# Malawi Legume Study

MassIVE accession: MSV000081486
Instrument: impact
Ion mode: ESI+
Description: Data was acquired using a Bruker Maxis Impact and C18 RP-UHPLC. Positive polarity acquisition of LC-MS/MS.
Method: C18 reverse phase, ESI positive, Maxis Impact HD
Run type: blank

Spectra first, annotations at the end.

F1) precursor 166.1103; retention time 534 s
++++, over 50%: 124.087 [C6H10N3+ (loss of CH2N2)] | ++, 5 to 20%: 85.039, 125.071, 148.087 | +, up to 5%: 83.060 [C4H7N2+ (loss of C3H5N3)]
F2) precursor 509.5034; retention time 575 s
++++, over 50%: 254.248 [C16H32NO+], 282.280 [C18H36NO+], 509.508 [C32H65N2O2+ precursor] | +++, 20 to 50%: 253.266, 255.250, 271.274 [C16H35N2O+] | ++, 5 to 20%: 226.220, 243.234, 256.263 [C16H34NO+], 281.297 [C18H37N2+], 283.282, 284.287, 299.308 [C18H39N2O+], 300.301, 310.307, 311.308 [C19H39N2O+] | +, up to 5%: 282.230, 506.342
F3) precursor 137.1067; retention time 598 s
++++, over 50%: 137.108 [C8H13N2+ precursor] | ++, 5 to 20%: 95.060 [C5H7N2+ (loss of C3H6)], 97.077 [C5H9N2+ (loss of C3H4)], 122.082
F4) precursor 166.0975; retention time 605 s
++++, over 50%: 124.087 [C6H10N3+ (loss of C2H2O)], 166.098 [C8H12N3O+ precursor] | ++, 5 to 20%: 125.070 [C6H9N2O+ (loss of C2H3N)], 125.088 | +, up to 5%: 83.060 [C4H7N2+ (loss of C4H5NO)], 84.045 [C4H6NO+ (loss of C4H6N2)]

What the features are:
F1 (166.1103): Likely formula C7H11N5 ([M+H]+, ion C7H12N5+).
Possible structures for C7H11N5 [M+H]+ (probability): 2-(4,6-dimethylpyrimidin-2-yl)guanidine, Cc1cc(C)nc(N=C(N)N)n1, p=21%; 2-(2,6-dimethylpyrimidin-4-yl)guanidine, Cc1cc(N=C(N)N)nc(C)n1, p=8%; not listed, p=71%
F2 (509.5034): Likely formula C32H64N2O2 ([M+H]+, ion C32H65N2O2+). Class: Fatty Acyls.
Possible structures for C32H64N2O2 [M+H]+ (probability): N-[2-(tetradecanoylamino)ethyl]hexadecanamide, CCCCCCCCCCCCCCCC(=O)NCCNC(=O)CCCCCCCCCCCCC, p=50%; not listed, p=50%
F3 (137.1067): Ion formula C8H13N2+; adduct and structure open.
F4 (166.0975): Likely formula C8H11N3O ([M+H]+, ion C8H12N3O+). Class: Organonitrogen compounds.
Possible structures for C8H11N3O [M+H]+ (probability): N-(4,6-dimethylpyrimidin-2-yl)acetamide, CC(=O)Nc1nc(C)cc(C)n1, p=5%; N-(2,5-dimethylpyrimidin-4-yl)acetamide, CC(=O)Nc1nc(C)ncc1C (in silico), p=5%; not listed, p=90%
